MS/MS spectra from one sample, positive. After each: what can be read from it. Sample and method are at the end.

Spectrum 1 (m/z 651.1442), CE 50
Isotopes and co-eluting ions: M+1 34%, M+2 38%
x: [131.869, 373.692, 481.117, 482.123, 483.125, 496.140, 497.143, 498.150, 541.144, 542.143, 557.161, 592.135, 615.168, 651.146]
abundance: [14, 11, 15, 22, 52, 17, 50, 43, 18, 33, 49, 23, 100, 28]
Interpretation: Unassigned. RT = 108 s

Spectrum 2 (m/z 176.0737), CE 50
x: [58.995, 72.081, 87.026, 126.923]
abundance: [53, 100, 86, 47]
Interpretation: Ion C7H14NO2S+, likely [M+H]+ of C7H13NO2S; structure open. Likely class: Carboxylic acids and derivatives. Confidence 0.98. RT = 108 s.
Annotated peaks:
  87.026 C4H7S+ (loss of C3H7NO2)
  72.081 C4H10N+ (loss of C3H4O2S)
  58.995 C2H3S+ (loss of C5H11NO2)
Structure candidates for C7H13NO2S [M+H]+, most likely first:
  5,6-dimethylthiomorpholine-3-carboxylic acid, CC1NC(C(=O)O)CSC1C: 12%
  2,5,5-trimethylthiazolidine-4-carboxylic acid, CC1NC(C(=O)O)C(C)(C)S1: 9%
  2-propyl-1,3-thiazolidine-4-carboxylic acid, CCCC1NC(C(=O)O)CS1: 5%
  2-propan-2-yl-1,3-thiazolidine-4-carboxylic acid, CC(C)C1NC(C(=O)O)CS1: 3%
  not listed: 71%

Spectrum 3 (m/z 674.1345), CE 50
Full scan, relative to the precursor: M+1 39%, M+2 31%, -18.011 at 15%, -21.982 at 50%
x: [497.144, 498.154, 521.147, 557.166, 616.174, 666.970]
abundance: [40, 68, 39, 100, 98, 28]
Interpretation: No confident match or formula. RT = 109 s

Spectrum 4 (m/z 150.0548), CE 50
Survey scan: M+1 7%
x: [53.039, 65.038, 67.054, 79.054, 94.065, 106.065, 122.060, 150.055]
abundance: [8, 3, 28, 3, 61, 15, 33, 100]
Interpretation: Composition C8H8NO2+; not identified further. Likely class: Pyridines and derivatives. Confidence 1.00. RT = 109 s.
Annotated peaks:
  150.055 C8H8NO2+ precursor
  122.060 C7H8NO+ (loss of CO)
  106.065 C7H8N+ (loss of CO2)
  94.065 C6H8N+ (loss of C2O2)
  79.054 C6H7+ (loss of C2HNO2)
  67.054 C5H7+ (loss of C3HNO2)
  65.038 C5H5+ (loss of C3H3NO2)
  53.039 C4H5+ (loss of C4H3NO2)

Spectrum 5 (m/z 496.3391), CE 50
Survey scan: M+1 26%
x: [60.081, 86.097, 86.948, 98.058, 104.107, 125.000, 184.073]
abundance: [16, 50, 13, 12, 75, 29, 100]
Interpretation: Fragments are those of a lysophosphatidylcholine. Mass fits LPC 16:0, C24H50NO7P, as [M+H]+. RT = 109 s.
Annotated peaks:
  184.073 C5H15NO4P+
  125.000 C2H6O4P+
  104.107 C5H14NO+
  86.097 C5H12N+
  60.081 C3H10N+

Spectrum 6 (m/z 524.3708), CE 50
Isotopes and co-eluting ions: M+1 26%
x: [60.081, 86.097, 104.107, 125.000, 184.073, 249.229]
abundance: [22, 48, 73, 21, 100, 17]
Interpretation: lysophosphatidylcholine; LPC 18:0; C26H54NO7P; [M+H]+. RT = 109 s.
Annotated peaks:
  184.073 C5H15NO4P+
  125.000 C2H6O4P+
  104.107 C5H14NO+
  86.097 C5H12N+
  60.081 C3H10N+

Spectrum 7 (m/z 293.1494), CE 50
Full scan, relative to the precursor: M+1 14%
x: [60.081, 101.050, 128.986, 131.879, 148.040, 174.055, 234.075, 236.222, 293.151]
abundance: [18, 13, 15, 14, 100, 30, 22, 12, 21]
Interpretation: Composition C15H21N2O4+; not identified further. Confidence 0.98. RT = 109 s.
Annotated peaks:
  293.151 C15H21N2O4+ precursor
  234.075 C12H12NO4+ (loss of C3H9N)
  174.055 C10H8NO2+ (loss of C5H13NO2)
  148.040 C8H6NO2+ (loss of C7H15NO2)
  60.081 C3H10N+

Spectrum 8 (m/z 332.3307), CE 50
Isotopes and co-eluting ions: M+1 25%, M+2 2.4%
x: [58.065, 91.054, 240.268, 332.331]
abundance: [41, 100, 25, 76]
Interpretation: Benzyl-dimethyl-tetradecylammonium, CCCCCCCCCCCCCC[N+](C)(C)Cc1ccccc1 or a close isomer (C23H42N, [M]+). Likely class: Benzene and substituted derivatives. Confidence 0.97. RT = 110 s.
Annotated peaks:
  332.331 C23H42N+ precursor
  240.268 C16H34N+ (loss of C7H8)
  91.054 C7H7+
  58.065 C3H8N+
Structure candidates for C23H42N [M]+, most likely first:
  Benzyl-dimethyl-tetradecylammonium, CCCCCCCCCCCCCC[N+](C)(C)Cc1ccccc1: 97%
  not listed: 3%

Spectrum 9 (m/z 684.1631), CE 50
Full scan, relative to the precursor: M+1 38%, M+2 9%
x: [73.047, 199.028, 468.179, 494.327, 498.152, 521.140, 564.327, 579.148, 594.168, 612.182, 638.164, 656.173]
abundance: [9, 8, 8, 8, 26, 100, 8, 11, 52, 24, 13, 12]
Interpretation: Unassigned. RT = 110 s

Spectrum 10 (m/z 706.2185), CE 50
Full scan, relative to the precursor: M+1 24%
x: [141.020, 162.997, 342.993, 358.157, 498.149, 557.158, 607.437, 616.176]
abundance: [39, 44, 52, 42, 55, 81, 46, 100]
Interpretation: Unassigned. RT = 110 s

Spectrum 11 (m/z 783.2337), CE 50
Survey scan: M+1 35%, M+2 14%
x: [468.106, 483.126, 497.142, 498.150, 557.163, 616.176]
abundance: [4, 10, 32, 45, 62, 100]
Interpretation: No confident match or formula. RT = 111 s

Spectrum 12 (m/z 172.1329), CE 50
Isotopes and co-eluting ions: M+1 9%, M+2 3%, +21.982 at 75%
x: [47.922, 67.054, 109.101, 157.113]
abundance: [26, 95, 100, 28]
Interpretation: Composition C9H18NO2+; not identified further. Confidence 0.99. RT = 111 s.
Annotated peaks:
  109.101 C8H13+ (loss of CH5NO2)
  67.054 C5H7+ (loss of C4H11NO2)

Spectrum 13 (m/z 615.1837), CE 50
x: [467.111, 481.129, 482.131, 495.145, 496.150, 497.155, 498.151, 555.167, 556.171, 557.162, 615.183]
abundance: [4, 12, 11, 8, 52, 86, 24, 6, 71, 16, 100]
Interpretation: Not annotated. RT = 112 s

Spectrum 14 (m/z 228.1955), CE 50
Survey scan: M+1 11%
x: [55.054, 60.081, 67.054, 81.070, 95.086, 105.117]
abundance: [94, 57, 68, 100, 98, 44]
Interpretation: Composition C13H26NO2+; not identified further. Confidence 1.00. RT = 112 s.
Annotated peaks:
  95.086 C7H11+ (loss of C6H15NO2)
  81.070 C6H9+ (loss of C7H17NO2)
  67.054 C5H7+ (loss of C8H19NO2)
  60.081 C3H10N+ (loss of C10H16O2)
  55.054 C4H7+ (loss of C9H19NO2)

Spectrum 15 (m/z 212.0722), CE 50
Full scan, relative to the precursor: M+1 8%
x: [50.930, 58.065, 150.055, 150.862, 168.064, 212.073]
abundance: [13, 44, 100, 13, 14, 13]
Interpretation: Unassigned. RT = 112 s

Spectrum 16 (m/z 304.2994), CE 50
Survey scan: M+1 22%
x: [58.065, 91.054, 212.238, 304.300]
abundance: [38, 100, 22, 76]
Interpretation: Composition C21H38N+; not identified further. Likely class: Benzene and substituted derivatives. Confidence 1.00. RT = 113 s.
Annotated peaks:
  304.300 C21H38N+ precursor
  212.238 C14H30N+ (loss of C7H8)
  91.054 C7H7+
  58.065 C3H8N+

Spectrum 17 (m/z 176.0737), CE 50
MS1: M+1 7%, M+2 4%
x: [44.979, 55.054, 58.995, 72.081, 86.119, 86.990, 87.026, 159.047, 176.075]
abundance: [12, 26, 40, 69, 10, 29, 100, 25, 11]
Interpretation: Ion C7H14NO2S+, likely [M+H]+ of C7H13NO2S; structure open. Likely class: Carboxylic acids and derivatives. Confidence 0.97. RT = 113 s.
Annotated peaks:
  176.075 C7H14NO2S+ precursor
  159.047 C7H11O2S+ (loss of NH3)
  87.026 C4H7S+ (loss of C3H7NO2)
  86.990 C3H3OS+ (loss of C4H11NO)
  72.081 C4H10N+ (loss of C3H4O2S)
  58.995 C2H3S+ (loss of C5H11NO2)
  55.054 C4H7+ (loss of C3H7NO2S)
  44.979 CHS+ (loss of C6H13NO2)
Structure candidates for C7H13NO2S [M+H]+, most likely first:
  2-propyl-1,3-thiazolidine-4-carboxylic acid, CCCC1NC(C(=O)O)CS1: 14%
  2-propan-2-yl-1,3-thiazolidine-4-carboxylic acid, CC(C)C1NC(C(=O)O)CS1: 8%
  not listed: 78%

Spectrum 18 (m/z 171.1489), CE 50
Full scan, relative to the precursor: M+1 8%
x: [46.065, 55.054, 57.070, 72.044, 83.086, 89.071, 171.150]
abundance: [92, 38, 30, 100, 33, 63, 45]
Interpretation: 3-Cyclohexyl-1,1-dimethylurea, CN(C)C(=O)NC1CCCCC1; C9H18N2O, [M+H]+. No standard was run. Likely class: Organic carbonic acids and derivatives. Confidence 0.92. RT = 113 s.
Annotated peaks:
  171.150 C9H19N2O+ precursor
  89.071 C3H9N2O+ (loss of C6H10)
  83.086 C6H11+ (*C1CCCCC1)
  72.044 C3H6NO+ (loss of C6H13N)
  57.070 C4H9+ (loss of C5H10N2O)
  55.054 C4H7+ (loss of C5H12N2O)
  46.065 C2H8N+ (loss of C7H11NO)
Structure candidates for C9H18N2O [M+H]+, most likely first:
  3-Cyclohexyl-1,1-dimethylurea, CN(C)C(=O)NC1CCCCC1: 92%
  not listed: 8%

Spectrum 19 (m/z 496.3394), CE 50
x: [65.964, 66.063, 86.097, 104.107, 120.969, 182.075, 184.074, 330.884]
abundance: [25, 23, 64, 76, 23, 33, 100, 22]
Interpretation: Composition C24H51NO7P+; not identified further. Likely class: Glycerophospholipids. Confidence 1.00. RT = 114 s.
Annotated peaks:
  184.074 C5H15NO4P+
  120.969 C2H2O4P+
  104.107 C5H14NO+
  86.097 C5H12N+

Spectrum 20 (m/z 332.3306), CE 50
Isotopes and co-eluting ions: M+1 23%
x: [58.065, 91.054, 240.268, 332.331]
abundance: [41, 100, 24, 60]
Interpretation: Benzyl-dimethyl-tetradecylammonium, CCCCCCCCCCCCCC[N+](C)(C)Cc1ccccc1 or a close isomer (C23H42N, [M]+). Likely class: Benzene and substituted derivatives. Confidence 0.96. RT = 115 s.
Annotated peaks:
  332.331 C23H42N+ precursor
  240.268 C16H34N+ (loss of C7H8)
  91.054 C7H7+
  58.065 C3H8N+
Structure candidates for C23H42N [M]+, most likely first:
  Benzyl-dimethyl-tetradecylammonium, CCCCCCCCCCCCCC[N+](C)(C)Cc1ccccc1: 96%
  not listed: 4%

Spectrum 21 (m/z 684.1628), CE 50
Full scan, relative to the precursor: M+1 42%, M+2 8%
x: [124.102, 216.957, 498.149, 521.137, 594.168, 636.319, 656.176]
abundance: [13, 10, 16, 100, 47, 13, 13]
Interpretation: Unknown. RT = 115 s

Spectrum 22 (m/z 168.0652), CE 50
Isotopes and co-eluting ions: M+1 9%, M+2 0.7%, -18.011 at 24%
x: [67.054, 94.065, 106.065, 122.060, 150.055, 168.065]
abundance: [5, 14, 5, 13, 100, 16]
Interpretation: Ion C8H10NO3+, likely [M+H]+ of C8H9NO3; structure open. Likely class: Pyridines and derivatives. Confidence 1.00. RT = 115 s.
Annotated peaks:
  168.065 C8H10NO3+ precursor
  150.055 C8H8NO2+ (loss of H2O)
  122.060 C7H8NO+ (loss of CH2O2)
  106.065 C7H8N+ (loss of CH2O3)
  94.065 C6H8N+ (loss of C2H2O3)
  67.054 C5H7+ (loss of C3H3NO3)
Structure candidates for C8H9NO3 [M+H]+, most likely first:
  Pyridoxal, Cc1ncc(CO)c(C=O)c1O: 15%
  not listed: 85%

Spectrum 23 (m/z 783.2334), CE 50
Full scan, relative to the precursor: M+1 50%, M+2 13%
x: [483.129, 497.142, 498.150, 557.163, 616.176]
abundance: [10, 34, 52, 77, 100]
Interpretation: No annotation. RT = 116 s

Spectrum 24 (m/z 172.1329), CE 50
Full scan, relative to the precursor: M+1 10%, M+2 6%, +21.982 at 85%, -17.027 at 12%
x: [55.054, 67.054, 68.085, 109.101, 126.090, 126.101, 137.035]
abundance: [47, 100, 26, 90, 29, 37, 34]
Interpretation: Composition C9H18NO2+; not identified further. Confidence 1.00. RT = 116 s.
Annotated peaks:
  109.101 C8H13+ (loss of CH5NO2)
  67.054 C5H7+ (loss of C4H11NO2)
  55.054 C4H7+ (loss of C5H11NO2)

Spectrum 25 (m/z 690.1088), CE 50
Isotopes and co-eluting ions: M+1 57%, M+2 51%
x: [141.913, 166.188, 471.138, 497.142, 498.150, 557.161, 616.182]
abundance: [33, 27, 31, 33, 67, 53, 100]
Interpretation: Unassigned. RT = 116 s

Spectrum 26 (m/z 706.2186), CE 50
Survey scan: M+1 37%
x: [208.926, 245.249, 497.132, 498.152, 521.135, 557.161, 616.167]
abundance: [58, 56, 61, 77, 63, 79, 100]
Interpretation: C33H40BrF3N5O4+ fits the precursor and fragments; [M+H]+ of C33H39BrF3N5O4. Structure not assigned. RT = 116 s.
Annotated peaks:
  497.132 C27H30BrO4+

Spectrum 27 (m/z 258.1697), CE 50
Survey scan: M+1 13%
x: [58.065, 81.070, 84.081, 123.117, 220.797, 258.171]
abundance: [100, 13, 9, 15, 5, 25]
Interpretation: Composition C13H24NO4+; not identified further. Confidence 1.00. RT = 116 s.
Annotated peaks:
  258.171 C13H24NO4+ precursor
  123.117 C9H15+ (loss of C4H9NO4)
  84.081 C5H10N+ (loss of C8H14O4)
  81.070 C6H9+ (loss of C7H15NO4)
  58.065 C3H8N+

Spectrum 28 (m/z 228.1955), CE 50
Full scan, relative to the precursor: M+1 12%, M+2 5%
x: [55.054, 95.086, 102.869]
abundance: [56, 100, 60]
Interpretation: Composition C13H26NO2+; not identified further. Confidence 0.99. RT = 117 s.
Annotated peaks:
  95.086 C7H11+ (loss of C6H15NO2)
  55.054 C4H7+ (loss of C9H19NO2)

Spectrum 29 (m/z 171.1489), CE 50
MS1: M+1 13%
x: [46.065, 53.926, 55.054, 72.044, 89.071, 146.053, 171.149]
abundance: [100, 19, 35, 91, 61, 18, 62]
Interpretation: 3-Cyclohexyl-1,1-dimethylurea, CN(C)C(=O)NC1CCCCC1; C9H18N2O, [M+H]+. No standard was run. Likely class: Organic carbonic acids and derivatives. Confidence 0.91. RT = 117 s.
Annotated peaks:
  171.149 C9H19N2O+ precursor
  89.071 C3H9N2O+ (loss of C6H10)
  72.044 C3H6NO+ (loss of C6H13N)
  55.054 C4H7+ (loss of C5H12N2O)
  46.065 C2H8N+ (loss of C7H11NO)
Structure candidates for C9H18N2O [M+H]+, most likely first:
  3-Cyclohexyl-1,1-dimethylurea, CN(C)C(=O)NC1CCCCC1: 91%
  not listed: 9%

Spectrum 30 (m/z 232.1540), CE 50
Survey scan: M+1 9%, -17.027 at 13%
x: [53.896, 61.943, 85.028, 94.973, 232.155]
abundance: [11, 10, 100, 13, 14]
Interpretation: Composition C11H22NO4+; not identified further. Confidence 0.95. RT = 118 s.
Annotated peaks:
  232.155 C11H22NO4+ precursor
  85.028 C4H5O2+ (loss of C7H17NO2)

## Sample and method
Species: Homo sapiens (uninfected)
Acquired on: Thermo Orbitrap Exploris 240
Treatment: vehicle (DMSO)
Time: 8 h
Material: red blood cells
Health: uninfected
Sample: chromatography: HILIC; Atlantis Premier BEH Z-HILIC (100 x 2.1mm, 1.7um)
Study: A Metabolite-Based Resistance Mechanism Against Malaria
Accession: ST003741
